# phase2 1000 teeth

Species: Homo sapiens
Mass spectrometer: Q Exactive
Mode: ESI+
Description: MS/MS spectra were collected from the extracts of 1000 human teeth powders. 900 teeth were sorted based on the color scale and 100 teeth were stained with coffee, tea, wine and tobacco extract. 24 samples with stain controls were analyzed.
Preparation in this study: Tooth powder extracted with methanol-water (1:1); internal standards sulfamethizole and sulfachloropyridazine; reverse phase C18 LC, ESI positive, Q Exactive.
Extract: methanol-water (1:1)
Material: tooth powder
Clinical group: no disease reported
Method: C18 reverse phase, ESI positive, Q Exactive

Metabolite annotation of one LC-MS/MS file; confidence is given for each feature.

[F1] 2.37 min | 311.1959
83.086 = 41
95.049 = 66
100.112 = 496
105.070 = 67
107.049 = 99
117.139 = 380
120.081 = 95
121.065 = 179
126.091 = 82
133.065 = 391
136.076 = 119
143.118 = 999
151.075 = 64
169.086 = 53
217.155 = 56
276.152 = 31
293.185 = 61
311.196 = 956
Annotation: Likely formula C16H26N2O4 ([M+H]+, ion C16H27N2O4+).
Fragment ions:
- 83.086: C6H11+
- 95.049: C6H7O+
- 100.112: C6H14N+
- 105.070: C8H9+
- 107.049: C7H7O+
- 117.139: C6H17N2+
- 120.081: C8H10N+
- 121.065: C8H9O+
- 126.091: C7H12NO+
- 133.065: C9H9O+
- 136.076: C8H10NO+
- 143.118: C7H15N2O+
- 151.075: C9H11O2+
- 169.086: C9H13O3+
- 217.155: C10H21N2O3+ (loss of C6H6O)
- 293.185: C16H25N2O3+ (loss of H2O)
- 311.196: precursor
Possible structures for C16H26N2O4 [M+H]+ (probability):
- NCCCCCCNC(=O)OCC(O)COc1ccccc1 (in silico) (10%)
- something else (90%)

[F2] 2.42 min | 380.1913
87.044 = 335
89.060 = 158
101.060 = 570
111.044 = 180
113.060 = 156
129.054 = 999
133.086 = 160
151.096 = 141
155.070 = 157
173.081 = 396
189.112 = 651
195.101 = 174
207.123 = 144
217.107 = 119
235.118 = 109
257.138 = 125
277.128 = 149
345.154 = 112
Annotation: Likely formula C16H26O9 ([M+NH4]+, ion C16H30NO9+).
Fragment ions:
- 87.044: C4H7O2+
- 89.060: C4H9O2+
- 101.060: C5H9O2+
- 111.044: C6H7O2+
- 113.060: C6H9O2+
- 129.054: C6H9O3+
- 133.086: C6H13O3+
- 151.096: C6H15O4+
- 155.070: C8H11O3+
- 173.081: C8H13O4+
- 189.112: C9H17O4+
- 195.101: C11H15O3+
- 207.123: C9H19O5+
- 217.107: C10H17O5+
- 235.118: C10H19O6+
- 257.138: C13H21O5+
- 277.128: C12H21O7+
- 345.154: C16H25O8+ (loss of H2O + NH3)

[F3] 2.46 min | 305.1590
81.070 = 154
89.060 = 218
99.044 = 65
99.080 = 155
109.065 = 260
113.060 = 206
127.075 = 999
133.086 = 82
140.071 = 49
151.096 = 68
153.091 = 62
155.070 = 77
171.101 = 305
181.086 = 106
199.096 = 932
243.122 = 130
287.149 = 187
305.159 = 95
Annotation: Best ion formula, uncertain: C14H25O7+.
Fragment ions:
- 81.070: C6H9+
- 89.060: C4H9O2+
- 99.044: C5H7O2+
- 99.080: C6H11O+
- 109.065: C7H9O+
- 113.060: C6H9O2+
- 127.075: C7H11O2+
- 133.086: C6H13O3+
- 151.096: C6H15O4+
- 153.091: C9H13O2+
- 155.070: C8H11O3+
- 171.101: C9H15O3+
- 199.096: C10H15O4+
- 243.122: C12H19O5+ (loss of C2H6O2)
- 287.149: C14H23O6+ (loss of H2O)
- 305.159: precursor

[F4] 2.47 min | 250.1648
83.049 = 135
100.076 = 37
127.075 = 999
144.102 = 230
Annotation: The ion is C11H24NO5+.
Fragment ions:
- 83.049: C5H7O+
- 127.075: C7H11O2+
- 144.102: C7H14NO2+
Possible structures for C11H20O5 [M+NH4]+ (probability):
- 2-[2-[2-(2-prop-2-ynoxyethoxy)ethoxy]ethoxy]ethanol, C#CCOCCOCCOCCOCCO (10%)
- 2-[2-(2-hydroxyethoxy)ethoxy]ethyl 3-methylbut-2-enoate, CC(C)=CC(=O)OCCOCCOCCO (5%)
- 2-[2-(2-hydroxyethoxy)ethoxy]ethyl 2-methylbut-2-enoate, CC=C(C)C(=O)OCCOCCOCCO (3%)
- something else (82%)

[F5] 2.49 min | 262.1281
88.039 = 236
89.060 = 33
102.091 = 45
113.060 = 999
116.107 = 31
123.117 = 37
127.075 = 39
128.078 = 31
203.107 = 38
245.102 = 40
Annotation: The ion is C11H20NO6+.
Fragment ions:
- 113.060: C6H9O2+

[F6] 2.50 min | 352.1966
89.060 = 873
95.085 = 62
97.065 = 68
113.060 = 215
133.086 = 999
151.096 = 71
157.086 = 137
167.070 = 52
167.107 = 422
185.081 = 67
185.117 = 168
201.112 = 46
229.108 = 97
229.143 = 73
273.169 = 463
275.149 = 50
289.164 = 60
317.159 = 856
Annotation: Best ion formula, uncertain: C15H30NO8+.
Fragment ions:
- 89.060: C4H9O2+
- 95.085: C7H11+
- 97.065: C6H9O+
- 113.060: C6H9O2+
- 133.086: C6H13O3+
- 151.096: C6H15O4+
- 157.086: C8H13O3+
- 167.070: C9H11O3+
- 167.107: C10H15O2+
- 185.081: C9H13O4+
- 185.117: C10H17O3+
- 201.112: C10H17O4+
- 229.143: C12H21O4+
- 273.169: C14H25O5+ (loss of CH5NO3)
- 275.149: C13H23O6+ (loss of C2H7NO2)
- 289.164: C14H25O6+ (loss of CH5NO2)
- 317.159: C15H25O7+ (loss of H2O + NH3)

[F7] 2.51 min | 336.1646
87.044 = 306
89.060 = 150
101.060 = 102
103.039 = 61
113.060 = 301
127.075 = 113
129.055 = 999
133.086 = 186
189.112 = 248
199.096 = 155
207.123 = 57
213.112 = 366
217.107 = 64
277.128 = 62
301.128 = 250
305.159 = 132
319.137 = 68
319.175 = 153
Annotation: Likely formula C14H22O8 ([M+NH4]+, ion C14H26NO8+).
Fragment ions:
- 87.044: C4H7O2+
- 89.060: C4H9O2+
- 101.060: C5H9O2+
- 103.039: C4H7O3+
- 113.060: C6H9O2+
- 127.075: C7H11O2+
- 129.055: C6H9O3+
- 133.086: C6H13O3+
- 189.112: C9H17O4+
- 199.096: C10H15O4+
- 207.123: C9H19O5+
- 213.112: C11H17O4+
- 217.107: C10H17O5+
- 277.128: C12H21O7+ (loss of C2H5NO)
- 301.128: C14H21O7+ (loss of H2O + NH3)
- 319.137: C14H23O8+ (loss of NH3)
Possible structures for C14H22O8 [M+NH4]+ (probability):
- CC(=O)CC(=O)OCCOCCOCCOC(=O)CC(C)=O (26%)
- something else (74%)

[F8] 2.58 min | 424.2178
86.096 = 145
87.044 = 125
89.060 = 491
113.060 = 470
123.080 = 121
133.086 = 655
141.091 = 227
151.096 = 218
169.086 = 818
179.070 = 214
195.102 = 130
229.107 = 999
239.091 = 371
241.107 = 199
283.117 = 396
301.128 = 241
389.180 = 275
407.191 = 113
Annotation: Likely formula C18H30O10 ([M+NH4]+, ion C18H34NO10+).
Fragment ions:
- 87.044: C4H7O2+
- 89.060: C4H9O2+
- 113.060: C6H9O2+
- 123.080: C8H11O+
- 133.086: C6H13O3+
- 141.091: C8H13O2+
- 151.096: C6H15O4+
- 169.086: C9H13O3+
- 179.070: C10H11O3+
- 195.102: C11H15O3+
- 229.107: C11H17O5+
- 389.180: C18H29O9+ (loss of H2O + NH3)
- 407.191: C18H31O10+ (loss of NH3)

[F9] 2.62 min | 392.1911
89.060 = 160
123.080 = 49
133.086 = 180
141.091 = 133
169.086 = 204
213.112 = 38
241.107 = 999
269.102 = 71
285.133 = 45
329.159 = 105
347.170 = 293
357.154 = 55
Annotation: Formula C17H26O9 ([M+NH4]+), rings plus double bonds: 5. No structure assigned.
Fragment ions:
- 89.060: C4H9O2+
- 123.080: C8H11O+
- 133.086: C6H13O3+
- 141.091: C8H13O2+
- 169.086: C9H13O3+
- 241.107: C12H17O5+
- 285.133: C14H21O6+
- 329.159: C16H25O7+ (loss of CH5NO2)
- 347.170: C16H27O8+ (loss of CH3NO)
- 357.154: C17H25O8+ (loss of H2O + NH3)

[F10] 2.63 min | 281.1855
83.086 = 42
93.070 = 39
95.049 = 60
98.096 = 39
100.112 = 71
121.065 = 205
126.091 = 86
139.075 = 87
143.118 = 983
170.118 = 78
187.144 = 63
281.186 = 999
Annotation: The ion is C15H25N2O3+.
Fragment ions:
- 83.086: C6H11+
- 95.049: C6H7O+
- 98.096: C6H12N+
- 100.112: C6H14N+
- 121.065: C8H9O+
- 126.091: C7H12NO+
- 139.075: C8H11O2+
- 143.118: C7H15N2O+
- 170.118: C9H16NO2+
- 187.144: C9H19N2O2+ (loss of C6H6O)
- 281.186: precursor

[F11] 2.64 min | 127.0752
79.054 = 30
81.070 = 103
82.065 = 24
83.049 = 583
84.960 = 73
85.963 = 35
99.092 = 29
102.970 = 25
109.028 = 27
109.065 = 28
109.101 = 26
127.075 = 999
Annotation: The ion is C7H11O2+.
Fragment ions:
- 79.054: C6H7+ (loss of CH4O2)
- 81.070: C6H9+ (loss of CH2O2)
- 83.049: C5H7O+ (loss of C2H4O)
- 109.065: C7H9O+ (loss of H2O)
- 127.075: precursor
Possible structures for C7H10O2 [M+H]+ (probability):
- 5-methyl-3-oxohex-4-enal, CC(C)=CC(=O)CC=O (12%)
- ethenyl 3-methylbut-2-enoate, C=COC(=O)C=C(C)C (8%)
- something else (80%)

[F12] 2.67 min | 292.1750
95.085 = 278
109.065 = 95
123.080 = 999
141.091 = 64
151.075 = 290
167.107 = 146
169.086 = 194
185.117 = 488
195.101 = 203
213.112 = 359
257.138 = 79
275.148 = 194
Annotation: Likely formula C13H22O6 ([M+NH4]+, ion C13H26NO6+).
Fragment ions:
- 95.085: C7H11+
- 109.065: C7H9O+
- 123.080: C8H11O+
- 141.091: C8H13O2+
- 151.075: C9H11O2+
- 167.107: C10H15O2+
- 185.117: C10H17O3+
- 195.101: C11H15O3+ (loss of C2H11NO3)
- 213.112: C11H17O4+ (loss of C2H9NO2)
- 257.138: C13H21O5+ (loss of H2O + NH3)
- 275.148: C13H23O6+ (loss of NH3)

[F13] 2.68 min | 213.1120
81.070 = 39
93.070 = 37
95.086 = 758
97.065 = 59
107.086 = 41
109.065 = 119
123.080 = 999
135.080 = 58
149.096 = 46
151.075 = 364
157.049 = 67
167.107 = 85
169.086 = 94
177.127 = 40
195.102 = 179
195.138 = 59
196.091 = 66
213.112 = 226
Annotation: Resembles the [M+H]+ spectrum of Cantharidin (CC12C(=O)OC(=O)C1(C)C1CCC2O1, m/z 197.0808); the precursor differs by +CH4. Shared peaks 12, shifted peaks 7. Formula C11H16O4, [M+H]+. The scaffold is a hypothesis. May be an in-source fragment of F12.
Fragment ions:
- 81.070: C6H9+
- 93.070: C7H9+
- 95.086: C7H11+
- 107.086: C8H11+
- 109.065: C7H9O+
- 123.080: C8H11O+ (loss of C3H6O3)
- 149.096: C10H13O+ (loss of CH2O2 + H2O)
- 151.075: C9H11O2+ (loss of C2H6O2)
- 167.107: C10H15O2+ (loss of CH2O2)
- 169.086: C9H13O3+ (loss of C2H4O)
- 195.102: C11H15O3+ (loss of H2O)
- 213.112: precursor

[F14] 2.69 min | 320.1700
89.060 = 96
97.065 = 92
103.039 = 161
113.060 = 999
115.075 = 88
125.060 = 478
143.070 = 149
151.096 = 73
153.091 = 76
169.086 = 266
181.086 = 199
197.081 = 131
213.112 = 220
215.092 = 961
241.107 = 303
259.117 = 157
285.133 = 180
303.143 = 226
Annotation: Likely formula C14H22O7 ([M+NH4]+, ion C14H26NO7+).
Fragment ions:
- 89.060: C4H9O2+
- 97.065: C6H9O+
- 103.039: C4H7O3+
- 113.060: C6H9O2+
- 115.075: C6H11O2+
- 125.060: C7H9O2+
- 143.070: C7H11O3+
- 151.096: C6H15O4+
- 153.091: C9H13O2+
- 169.086: C9H13O3+
- 213.112: C11H17O4+
- 215.092: C10H15O5+
- 241.107: C12H17O5+ (loss of C2H9NO2)
- 259.117: C12H19O6+ (loss of C2H7NO)
- 285.133: C14H21O6+ (loss of H2O + NH3)
- 303.143: C14H23O7+ (loss of NH3)

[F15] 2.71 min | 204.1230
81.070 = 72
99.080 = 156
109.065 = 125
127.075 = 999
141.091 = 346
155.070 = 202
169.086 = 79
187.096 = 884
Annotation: The ion is C9H18NO4+.
Fragment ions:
- 81.070: C6H9+
- 99.080: C6H11O+
- 109.065: C7H9O+ (loss of C2H9NO3)
- 127.075: C7H11O2+ (loss of C2H7NO2)
- 141.091: C8H13O2+ (loss of CH5NO2)
- 155.070: C8H11O3+ (loss of CH7NO)
- 169.086: C9H13O3+ (loss of H2O + NH3)
- 187.096: C9H15O4+ (loss of NH3)

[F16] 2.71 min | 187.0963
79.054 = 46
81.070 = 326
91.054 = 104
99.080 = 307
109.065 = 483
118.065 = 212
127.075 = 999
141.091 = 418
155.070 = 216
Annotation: The ion is C9H15O4+.
Fragment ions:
- 79.054: C6H7+
- 81.070: C6H9+
- 91.054: C7H7+ (loss of C2H8O4)
- 99.080: C6H11O+ (loss of C3H4O3)
- 109.065: C7H9O+ (loss of C2H6O3)
- 127.075: C7H11O2+ (loss of C2H4O2)
- 141.091: C8H13O2+ (loss of CH2O2)
- 155.070: C8H11O3+ (loss of CH4O)

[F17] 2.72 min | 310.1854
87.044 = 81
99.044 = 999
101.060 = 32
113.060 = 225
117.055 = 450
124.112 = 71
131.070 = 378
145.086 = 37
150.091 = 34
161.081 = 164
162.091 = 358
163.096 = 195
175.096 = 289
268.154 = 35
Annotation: Best ion formula, uncertain: C13H28NO7+.
Fragment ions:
- 87.044: C4H7O2+
- 99.044: C5H7O2+
- 113.060: C6H9O2+
- 117.055: C5H9O3+
- 124.112: C8H14N+
- 131.070: C6H11O3+
- 161.081: C7H13O4+
- 162.091: C10H12NO+
- 163.096: C7H15O4+
- 175.096: C8H15O4+

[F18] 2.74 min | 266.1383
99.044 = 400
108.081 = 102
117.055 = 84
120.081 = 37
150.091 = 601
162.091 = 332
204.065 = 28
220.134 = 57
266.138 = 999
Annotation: The ion is C14H20NO4+.
Fragment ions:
- 99.044: C5H7O2+
- 108.081: C7H10N+
- 117.055: C5H9O3+
- 120.081: C8H10N+
- 150.091: C9H12NO+
- 162.091: C10H12NO+
- 204.065: C11H10NO3+ (loss of C3H10O)
- 220.134: C13H18NO2+ (loss of CH2O2)
- 266.138: precursor

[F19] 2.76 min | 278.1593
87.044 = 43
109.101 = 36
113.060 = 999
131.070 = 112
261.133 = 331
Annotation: The ion is C12H24NO6+.
Fragment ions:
- 87.044: C4H7O2+
- 113.060: C6H9O2+
- 131.070: C6H11O3+
- 261.133: C12H21O6+ (loss of NH3)

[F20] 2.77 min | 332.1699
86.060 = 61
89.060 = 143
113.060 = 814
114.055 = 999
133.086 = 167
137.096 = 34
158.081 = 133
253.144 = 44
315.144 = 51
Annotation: Best ion formula, uncertain: C15H26NO7+. This ion alone may not settle the call.
Fragment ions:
- 86.060: C4H8NO+
- 89.060: C4H9O2+
- 113.060: C6H9O2+
- 114.055: C5H8NO2+
- 133.086: C6H13O3+
- 158.081: C7H12NO3+
- 253.144: C14H21O4+ (loss of CH5NO3)
- 315.144: C15H23O7+ (loss of NH3)

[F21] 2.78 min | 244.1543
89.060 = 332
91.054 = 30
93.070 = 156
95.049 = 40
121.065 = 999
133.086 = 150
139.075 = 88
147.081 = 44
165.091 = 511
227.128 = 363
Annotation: The ion is C12H22NO4+. Class: Phenol ethers.
Fragment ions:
- 89.060: C4H9O2+
- 93.070: C7H9+
- 95.049: C6H7O+
- 121.065: C8H9O+
- 133.086: C6H13O3+
- 139.075: C8H11O2+
- 147.081: C10H11O+ (loss of C2H11NO3)
- 165.091: C10H13O2+ (loss of C2H9NO2)
- 227.128: C12H19O4+ (loss of NH3)

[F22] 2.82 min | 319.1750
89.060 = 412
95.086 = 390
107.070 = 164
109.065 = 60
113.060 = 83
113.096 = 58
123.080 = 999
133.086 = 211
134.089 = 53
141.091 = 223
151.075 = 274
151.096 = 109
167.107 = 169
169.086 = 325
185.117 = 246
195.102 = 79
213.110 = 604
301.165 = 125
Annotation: The ion is C15H27O7+.
Fragment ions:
- 89.060: C4H9O2+
- 95.086: C7H11+
- 107.070: C4H11O3+
- 109.065: C7H9O+
- 113.060: C6H9O2+
- 113.096: C7H13O+
- 123.080: C8H11O+
- 133.086: C6H13O3+
- 141.091: C8H13O2+
- 151.075: C9H11O2+
- 151.096: C6H15O4+
- 167.107: C10H15O2+
- 169.086: C9H13O3+
- 185.117: C10H17O3+
- 301.165: C15H25O6+ (loss of H2O)

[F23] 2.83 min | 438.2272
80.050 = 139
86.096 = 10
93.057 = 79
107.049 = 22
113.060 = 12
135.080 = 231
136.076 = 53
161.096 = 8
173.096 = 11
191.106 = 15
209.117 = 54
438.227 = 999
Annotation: Likely formula C26H32NO5 ([M]+, ion C26H32NO5+).
Fragment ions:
- 80.050: C5H6N+
- 86.096: C5H12N+
- 93.057: C6H7N+•
- 107.049: C7H7O+
- 113.060: C6H9O2+
- 135.080: C9H11O+
- 136.076: C8H10NO+
- 173.096: C12H13O+
- 191.106: C12H15O2+
- 209.117: C12H17O3+
- 438.227: precursor
Possible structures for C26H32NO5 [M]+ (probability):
- CC(C)(c1ccc(OCC(O)CO)cc1)c1ccc(OCC(O)C[n+]2ccccc2)cc1 (in silico) (20%)
- something else (80%)

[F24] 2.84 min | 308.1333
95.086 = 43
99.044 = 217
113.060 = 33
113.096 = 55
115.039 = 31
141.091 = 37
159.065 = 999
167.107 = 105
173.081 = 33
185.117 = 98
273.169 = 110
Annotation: Likely formula C12H18O8 ([M+NH4]+, ion C12H22NO8+).
Fragment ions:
- 95.086: C7H11+
- 99.044: C5H7O2+
- 113.096: C7H13O+
- 159.065: C7H11O4+
- 167.107: C10H15O2+
- 185.117: C10H17O3+
Possible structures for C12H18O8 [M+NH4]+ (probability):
- 2,3-diacetyloxypropyl 2-acetyloxypropanoate, CC(=O)OCC(COC(=O)C(C)OC(C)=O)OC(C)=O (11%)
- 2-(3-acetyloxypropanoyloxy)ethyl 3-acetyloxypropanoate, CC(=O)OCCC(=O)OCCOC(=O)CCOC(C)=O (8%)
- CC(=O)OCC(COC(C)=O)OC(=O)C(C)OC(C)=O (in silico) (3%)
- 5-(1,3-diacetyloxypropan-2-yloxy)-5-oxopentanoic acid, CC(=O)OCC(COC(C)=O)OC(=O)CCCC(=O)O (3%)
- something else (75%)

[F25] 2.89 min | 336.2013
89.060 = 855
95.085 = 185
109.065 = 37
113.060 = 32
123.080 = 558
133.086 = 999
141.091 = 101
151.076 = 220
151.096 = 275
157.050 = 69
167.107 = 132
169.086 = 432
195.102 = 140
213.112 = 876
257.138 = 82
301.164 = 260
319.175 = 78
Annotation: Likely formula C15H26O7 ([M+NH4]+, ion C15H30NO7+).
Fragment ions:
- 89.060: C4H9O2+
- 95.085: C7H11+
- 123.080: C8H11O+
- 133.086: C6H13O3+
- 141.091: C8H13O2+
- 151.076: C9H11O2+
- 151.096: C6H15O4+
- 157.050: C7H9O4+
- 167.107: C10H15O2+
- 169.086: C9H13O3+
- 257.138: C13H21O5+ (loss of C2H9NO2)
- 301.164: C15H25O6+ (loss of H2O + NH3)
- 319.175: C15H27O7+ (loss of NH3)

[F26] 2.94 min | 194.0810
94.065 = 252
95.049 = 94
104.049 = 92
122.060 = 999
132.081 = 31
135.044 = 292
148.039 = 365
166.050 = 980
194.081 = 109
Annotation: Likely formula C10H11NO3 ([M+H]+, ion C10H12NO3+). Class: Benzene and substituted derivatives.
Fragment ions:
- 94.065: C6H8N+
- 95.049: C6H7O+ (loss of C4H5NO2)
- 104.049: C7H6N+ (loss of C3H6O3)
- 122.060: C7H8NO+ (loss of C3H4O2)
- 135.044: C8H7O2+ (loss of C2H5NO)
- 148.039: C8H6NO2+ (loss of C2H6O)
- 166.050: C8H8NO3+ (loss of C2H4)
- 194.081: precursor

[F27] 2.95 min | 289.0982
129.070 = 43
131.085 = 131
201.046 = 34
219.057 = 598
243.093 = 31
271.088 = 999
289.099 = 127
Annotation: Likely formula C16H17O3P ([M+H]+, ion C16H18O3P+).
Fragment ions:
- 129.070: C10H9+
- 131.085: C10H11+
- 289.099: precursor
Possible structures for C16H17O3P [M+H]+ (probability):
- 3-diphenylphosphoryl-2-methylpropanoic acid, CC(CP(=O)(c1ccccc1)c1ccccc1)C(=O)O (17%)
- 2-diphenylphosphorylbutanoic acid, CCC(C(=O)O)P(=O)(c1ccccc1)c1ccccc1 (12%)
- 2-diphenylphosphoryl-1-[(2S)-oxiran-2-yl]ethanol, O=P(CC(O)C1CO1)(c1ccccc1)c1ccccc1 (8%)
- 4-diphenylphosphorylbut-3-ene-1,2-diol, O=P(C=CC(O)CO)(c1ccccc1)c1ccccc1 (7%)
- something else (56%)

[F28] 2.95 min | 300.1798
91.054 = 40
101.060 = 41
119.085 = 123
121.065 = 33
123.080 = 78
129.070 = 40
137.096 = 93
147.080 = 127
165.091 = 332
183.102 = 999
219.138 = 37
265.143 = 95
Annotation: Likely formula C15H22O5 ([M+NH4]+, ion C15H26NO5+).
Fragment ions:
- 101.060: C5H9O2+
- 119.085: C9H11+
- 123.080: C8H11O+
- 129.070: C10H9+
- 137.096: C9H13O+
- 147.080: C10H11O+
- 165.091: C10H13O2+
- 183.102: C10H15O3+
- 265.143: C15H21O4+ (loss of H2O + NH3)

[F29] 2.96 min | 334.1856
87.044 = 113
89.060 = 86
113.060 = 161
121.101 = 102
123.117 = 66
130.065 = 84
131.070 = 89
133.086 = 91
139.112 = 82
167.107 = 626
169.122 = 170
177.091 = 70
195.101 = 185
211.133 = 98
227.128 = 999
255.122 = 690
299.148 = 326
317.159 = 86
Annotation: Likely formula C15H24O7 ([M+NH4]+, ion C15H28NO7+).
Fragment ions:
- 87.044: C4H7O2+
- 89.060: C4H9O2+
- 113.060: C6H9O2+
- 121.101: C9H13+
- 123.117: C9H15+
- 131.070: C6H11O3+
- 133.086: C6H13O3+
- 139.112: C9H15O+
- 167.107: C10H15O2+
- 169.122: C10H17O2+
- 177.091: C11H13O2+
- 211.133: C12H19O3+
- 227.128: C12H19O4+
- 255.122: C13H19O5+ (loss of C2H9NO2)
- 299.148: C15H23O6+ (loss of H2O + NH3)
- 317.159: C15H25O7+ (loss of NH3)
